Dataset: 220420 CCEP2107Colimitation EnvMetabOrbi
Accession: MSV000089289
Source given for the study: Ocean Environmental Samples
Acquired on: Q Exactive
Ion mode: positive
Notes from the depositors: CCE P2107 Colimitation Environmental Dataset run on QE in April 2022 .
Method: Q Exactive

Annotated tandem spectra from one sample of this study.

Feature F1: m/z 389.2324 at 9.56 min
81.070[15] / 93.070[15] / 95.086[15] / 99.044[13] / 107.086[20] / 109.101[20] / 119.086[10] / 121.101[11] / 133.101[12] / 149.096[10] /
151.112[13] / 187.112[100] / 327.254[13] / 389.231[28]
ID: C23H33O5+; most likely C23H32O5 as [M+H]+. No structure assigned. Class: Prenol lipids. (p = 0.88).
Peak formulas, by exact mass: 81.070 C6H9+ | 93.070 C7H9+ | 95.086 C7H11+ | 99.044 C5H7O2+ | 107.086 C8H11+ | 109.101 C8H13+ | 119.086 C9H11+ | 149.096 C10H13O+ | 151.112 C10H15O+ | 187.112 C13H15O+ | 389.231 precursor

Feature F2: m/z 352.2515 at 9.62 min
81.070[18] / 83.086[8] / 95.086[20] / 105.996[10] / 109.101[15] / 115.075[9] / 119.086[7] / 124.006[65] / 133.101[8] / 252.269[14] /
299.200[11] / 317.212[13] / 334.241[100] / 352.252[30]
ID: C17H38NO4S+; most likely C17H37NO4S as [M+H]+. No structure assigned. Class: Organic sulfonic acids and derivatives. (p = 0.93).
Peak formulas, by exact mass: 81.070 C6H9+ | 83.086 C6H11+ | 95.086 C7H11+ | 105.996 C2H4NO2S+ | 109.101 C8H13+ | 115.075 C6H11O2+ | 119.086 C9H11+ | 124.006 C2H6NO3S+ | 252.269 C17H34N+ (H4O4S lost) | 334.241 C17H36NO3S+ (H2O lost) | 352.252 precursor
Candidates for C17H37NO4S [M+H]+, with the chance of each: Capnine, CC(C)CCCCCCCCCCCC(O)C(N)CS(=O)(=O)O 30% | CCCCCCCCCCCCCCC(O)C(N)CS(=O)(=O)O (in silico) 8% | something else 62%

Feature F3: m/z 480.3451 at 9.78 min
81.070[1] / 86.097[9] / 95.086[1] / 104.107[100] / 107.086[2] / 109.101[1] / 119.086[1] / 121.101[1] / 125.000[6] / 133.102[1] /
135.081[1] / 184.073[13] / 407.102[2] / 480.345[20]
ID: Ion formula C24H51NO6P+; adduct and structure open. Class: Glycerophospholipids. (p = 1.00).
Peak formulas, by exact mass: 86.097 C5H12N+ | 104.107 C5H14NO+ | 125.000 C2H6O4P+ | 184.073 C5H15NO4P+ | 480.345 precursor

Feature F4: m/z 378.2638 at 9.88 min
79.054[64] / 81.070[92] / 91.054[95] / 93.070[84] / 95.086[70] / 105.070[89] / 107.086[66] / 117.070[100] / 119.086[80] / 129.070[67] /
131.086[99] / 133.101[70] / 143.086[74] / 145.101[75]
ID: Ion formula C22H36NO4+; adduct and structure open. (p = 1.00).
Peak formulas, by exact mass: 79.054 C6H7+ | 81.070 C6H9+ | 91.054 C7H7+ | 93.070 C7H9+ | 95.086 C7H11+ | 105.070 C8H9+ | 107.086 C8H11+ | 117.070 C9H9+ | 119.086 C9H11+ | 129.070 C10H9+ | 131.086 C10H11+ | 143.086 C11H11+ | 145.101 C11H13+

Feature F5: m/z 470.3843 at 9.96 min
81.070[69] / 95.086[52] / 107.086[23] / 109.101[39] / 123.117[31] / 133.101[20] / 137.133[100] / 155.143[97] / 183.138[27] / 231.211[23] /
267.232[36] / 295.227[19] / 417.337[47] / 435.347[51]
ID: Ion formula C27H52NO5+; adduct and structure open. (p = 1.00).
Peak formulas, by exact mass: 81.070 C6H9+ | 95.086 C7H11+ | 107.086 C8H11+ | 109.101 C8H13+ | 123.117 C9H15+ | 137.133 C10H17+ | 155.143 C10H19O+ | 183.138 C11H19O2+ | 231.211 C17H27+ | 267.232 C17H31O2+ | 295.227 C18H31O3+ | 417.337 C27H45O3+ (2 H2O + NH3 lost) | 435.347 C27H47O4+ (H2O + NH3 lost)

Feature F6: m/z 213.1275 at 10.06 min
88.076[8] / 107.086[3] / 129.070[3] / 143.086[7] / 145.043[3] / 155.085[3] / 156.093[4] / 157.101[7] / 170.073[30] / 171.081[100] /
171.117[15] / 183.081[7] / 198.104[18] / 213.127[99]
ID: Ion formula C15H17O+; adduct and structure open. (p = 1.00).
Peak formulas, by exact mass: 143.086 C11H11+ (C4H6O lost) | 157.101 C12H13+ (C3H4O lost) | 170.073 C12H10O+• | 171.081 C12H11O+ (C3H6 lost) | 171.117 C13H15+ (C2H2O lost) | 183.081 C13H11O+ (C2H6 lost) | 198.104 C14H14O+• | 213.127 precursor

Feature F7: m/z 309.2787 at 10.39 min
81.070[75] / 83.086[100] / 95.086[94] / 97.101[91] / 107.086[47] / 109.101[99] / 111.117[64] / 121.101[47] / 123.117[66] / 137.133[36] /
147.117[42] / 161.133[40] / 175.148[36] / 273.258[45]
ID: Ion formula C20H37O2+; adduct and structure open. (p = 1.00).
Peak formulas, by exact mass: 81.070 C6H9+ | 83.086 C6H11+ | 95.086 C7H11+ | 97.101 C7H13+ | 107.086 C8H11+ | 109.101 C8H13+ | 111.117 C8H15+ | 123.117 C9H15+ | 137.133 C10H17+ | 147.117 C11H15+ | 161.133 C12H17+ | 273.258 C20H33+ (2 H2O lost)

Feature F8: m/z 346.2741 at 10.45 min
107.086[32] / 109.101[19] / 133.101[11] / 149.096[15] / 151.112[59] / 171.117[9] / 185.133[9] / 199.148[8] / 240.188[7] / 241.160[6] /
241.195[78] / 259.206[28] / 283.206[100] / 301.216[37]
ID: Ion formula C22H36NO2+; adduct and structure open. (p = 0.92).
Peak formulas, by exact mass: 107.086 C8H11+ | 109.101 C8H13+ | 149.096 C10H13O+ | 151.112 C10H15O+ | 171.117 C13H15+ | 185.133 C14H17+ | 199.148 C15H19+ | 241.195 C18H25+ | 259.206 C18H27O+ (C4H9NO lost) | 283.206 C20H27O+ (C2H9NO lost) | 301.216 C20H29O2+ (C2H7N lost)

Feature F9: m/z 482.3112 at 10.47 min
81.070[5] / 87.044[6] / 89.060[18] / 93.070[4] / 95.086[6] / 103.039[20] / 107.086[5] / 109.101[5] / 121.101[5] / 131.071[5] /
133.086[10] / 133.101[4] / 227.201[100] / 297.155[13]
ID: Tentative composition C26H44NO7+. (p = 0.72).
Peak formulas, by exact mass: 81.070 C6H9+ | 87.044 C4H7O2+ | 93.070 C7H9+ | 95.086 C7H11+ | 103.039 C4H7O3+ | 107.086 C8H11+ | 109.101 C8H13+ | 131.071 C6H11O3+ | 227.201 C14H27O2+

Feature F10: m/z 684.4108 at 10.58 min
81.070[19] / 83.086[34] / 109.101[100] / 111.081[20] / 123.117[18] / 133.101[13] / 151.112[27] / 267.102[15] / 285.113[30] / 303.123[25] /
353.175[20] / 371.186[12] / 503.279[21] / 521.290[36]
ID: C39H58NO9+; most likely C39H54O9 as [M+NH4]+. No structure assigned. (p = 0.97).
Peak formulas, by exact mass: 81.070 C6H9+ | 83.086 C6H11+ | 109.101 C8H13+ | 111.081 C7H11O+ | 123.117 C9H15+ | 151.112 C10H15O+ | 267.102 C17H15O3+ | 285.113 C17H17O4+ | 303.123 C17H19O5+ | 353.175 C22H25O4+ | 371.186 C22H27O5+ | 521.290 C32H41O6+

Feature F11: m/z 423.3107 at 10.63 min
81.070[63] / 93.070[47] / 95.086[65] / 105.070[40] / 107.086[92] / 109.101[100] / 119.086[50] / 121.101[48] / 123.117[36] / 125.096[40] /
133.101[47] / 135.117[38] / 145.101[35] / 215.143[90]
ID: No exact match. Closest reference: Radiclonic acid, CCC(C)CC(C)CC(CO)CC(C)C=C(C)C=C(CC(C)C(=O)O)C(=O)O ([M+H]+ 397.2949), shifted by +26.0157 (+C2H2). That gives C25H42O5 ([M+H]+). The link is tentative.
Peak formulas, by exact mass: 81.070 C6H9+ | 93.070 C7H9+ | 95.086 C7H11+ | 105.070 C8H9+ | 107.086 C8H11+ | 109.101 C8H13+ | 119.086 C9H11+ | 123.117 C9H15+ | 135.117 C10H15+ | 145.101 C11H13+

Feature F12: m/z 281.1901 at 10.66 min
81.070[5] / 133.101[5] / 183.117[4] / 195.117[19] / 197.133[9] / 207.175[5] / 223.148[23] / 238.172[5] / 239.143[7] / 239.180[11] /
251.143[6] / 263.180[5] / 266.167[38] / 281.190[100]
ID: Ion formula C20H25O+; adduct and structure open. (p = 1.00).
Peak formulas, by exact mass: 81.070 C6H9+ | 183.117 C14H15+ (C6H10O lost) | 195.117 C15H15+ (C5H10O lost) | 197.133 C15H17+ (C5H8O lost) | 223.148 C17H19+ (C3H6O lost) | 238.172 C18H22+• | 239.143 C17H19O+ (C3H6 lost) | 239.180 C18H23+ (C2H2O lost) | 251.143 C18H19O+ (C2H6 lost) | 263.180 C20H23+ (H2O lost) | 266.167 C19H22O+• | 281.190 precursor

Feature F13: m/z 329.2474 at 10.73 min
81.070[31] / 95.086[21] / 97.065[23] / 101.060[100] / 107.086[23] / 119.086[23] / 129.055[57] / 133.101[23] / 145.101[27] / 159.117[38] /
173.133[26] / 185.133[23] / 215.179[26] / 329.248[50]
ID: Ion formula C22H33O2+; adduct and structure open. (p = 0.99).
Peak formulas, by exact mass: 81.070 C6H9+ | 95.086 C7H11+ | 97.065 C6H9O+ | 101.060 C5H9O2+ | 107.086 C8H11+ | 119.086 C9H11+ | 145.101 C11H13+ | 159.117 C12H15+ | 173.133 C13H17+ | 185.133 C14H17+ | 215.179 C16H23+ | 329.248 precursor

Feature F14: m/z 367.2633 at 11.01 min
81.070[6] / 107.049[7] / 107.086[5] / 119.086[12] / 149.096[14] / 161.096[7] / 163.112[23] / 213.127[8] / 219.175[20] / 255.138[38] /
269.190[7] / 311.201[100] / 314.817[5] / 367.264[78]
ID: Ion formula C25H35O2+; adduct and structure open. (p = 0.96).
Peak formulas, by exact mass: 81.070 C6H9+ | 107.049 C7H7O+ | 107.086 C8H11+ | 119.086 C9H11+ | 149.096 C10H13O+ | 161.096 C11H13O+ | 163.112 C11H15O+ | 213.127 C15H17O+ | 219.175 C15H23O+ | 255.138 C17H19O2+ | 269.190 C19H25O+ (C6H10O lost) | 311.201 C21H27O2+ (C4H8 lost) | 367.264 precursor
